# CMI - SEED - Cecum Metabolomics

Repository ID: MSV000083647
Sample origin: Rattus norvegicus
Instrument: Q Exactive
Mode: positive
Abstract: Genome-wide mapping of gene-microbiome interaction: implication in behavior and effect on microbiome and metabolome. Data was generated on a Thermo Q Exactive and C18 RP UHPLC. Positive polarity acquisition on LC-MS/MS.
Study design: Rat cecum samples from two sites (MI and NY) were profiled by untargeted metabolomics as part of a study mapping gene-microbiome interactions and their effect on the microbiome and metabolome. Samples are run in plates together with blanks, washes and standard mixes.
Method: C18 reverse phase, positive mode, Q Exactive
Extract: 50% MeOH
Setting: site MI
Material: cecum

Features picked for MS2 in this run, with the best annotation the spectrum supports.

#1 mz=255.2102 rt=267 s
[65.8972,5%] | [81.0701,6%] "C6H9+" | [95.0858,7%] "C7H11+" | [105.0699,8%] "C8H9+" | [107.0854,7%] "C8H11+" | [145.1011,9%] "C11H13+" | [147.1168,10%] "C11H15+" | [159.1170,23%] "C12H15+" | [199.1477,10%] "C15H19+" | [204.9337,8%] | [232.9283,13%] | [236.7941,6%] | [250.9390,6%] | [255.2100,100%] "C19H27+ (precursor)"
-> The ion is C19H27+. (p = 0.96).
Ranked candidates: 0.27 Androsterone, CC12CCC3C(CCC4CC(O)CCC43C)C1CCC2=O as [M+H-2H2O]+ | 0.16 CC12C=CCC1C1C(O)CC3CC(O)CCC3(C)C1CC2 as [M+H-2H2O]+ | 0.04 CC12CCCCC1=CC=C1C2=CCC2(C)CCCC12 as [M+H]+ | 0.03 Cetadiol, CC12CCC3C(CC=C4CC(O)CCC43C)C1CC(O)C2 as [M+H-2H2O]+ | 0.50 none of these

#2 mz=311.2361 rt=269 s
[95.0855,6%] "C7H11+" | [107.0858,7%] "C8H11+" | [145.1012,11%] "C11H13+" | [159.1166,7%] "C12H15+" | [201.1635,8%] "C15H21+" | [203.1440,7%] | [211.1996,6%] | [217.1590,8%] "C15H21O+" | [241.1966,8%] | [253.1951,26%] "C19H25+" | [264.8808,6%] | [293.2268,20%] "C22H29+" | [294.2274,6%] | [311.2365,100%] "C22H31O+ (precursor)"
-> The ion is C22H31O+. (p = 0.99).
Ranked candidates for C22H32O2 [M+H-H2O]+: 0.30 CC(C=O)C1CCC2C3=CC=C4CC(O)CCC4(C)C3CCC21C | 0.03 CC#CC1(O)CCC2C3CCC4CC(=O)CCC4(C)C3CCC21C | 0.67 none of these

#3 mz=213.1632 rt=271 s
[81.9913,4%] | [83.0858,4%] "C6H11+" | [88.0758,8%] | [114.1423,4%] | [117.0699,4%] "C9H9+" | [119.0855,7%] "C9H11+" | [131.0855,6%] "C10H11+" | [133.1012,5%] "C10H13+" | [143.0856,5%] "C11H11+" | [157.1010,21%] "C12H13+" | [171.1171,15%] "C13H15+" | [213.1636,100%] "C16H21+ (precursor)"
-> The ion is C16H21+. (p = 1.00).
Ranked candidates for C16H22O [M+H-H2O]+: 0.06 1,4a-dimethyl-2,3,4,9,10,10a-hexahydrophenanthren-1-ol, CC1(O)CCCC2(C)c3ccccc3CCC12 | 0.06 1,1,4a-trimethyl-3,4,9,9a-tetrahydro-2H-fluoren-9-ol, CC1(C)CCCC2(C)c3ccccc3C(O)C12 | 0.05 2,4a-dimethyl-1,3,4,9,10,10a-hexahydrophenanthren-2-ol, CC1(O)CCC2(C)c3ccccc3CCC2C1 | 0.83 none of these

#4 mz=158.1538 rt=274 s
[57.0703,11%] "C4H9+" | [102.0913,48%] "C5H12NO+" | [158.1540,100%] "C9H20NO+ (precursor)"
-> Likely formula C9H19NO ([M+H]+, ion C9H20NO+). (p = 0.98)

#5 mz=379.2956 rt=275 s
[67.0545,15%] "C5H7+" | [72.0811,55%] "C4H10N+" | [81.0700,18%] "C6H9+" | [147.0802,13%] "C10H11O+" | [151.0749,5%] "C9H11O2+" | [163.0750,6%] "C10H11O2+" | [175.0754,14%] "C11H11O2+" | [245.1899,13%] "C17H25O+" | [273.1847,11%] | [290.2111,14%] "C18H28NO2+" | [344.2579,51%] "C22H34NO2+" | [361.2851,100%] "C22H37N2O2+" | [362.2883,16%] | [379.2957,19%] "C22H39N2O3+ (precursor)"
-> Likely formula C22H38N2O3 ([M+H]+, ion C22H39N2O3+). (p = 0.90)
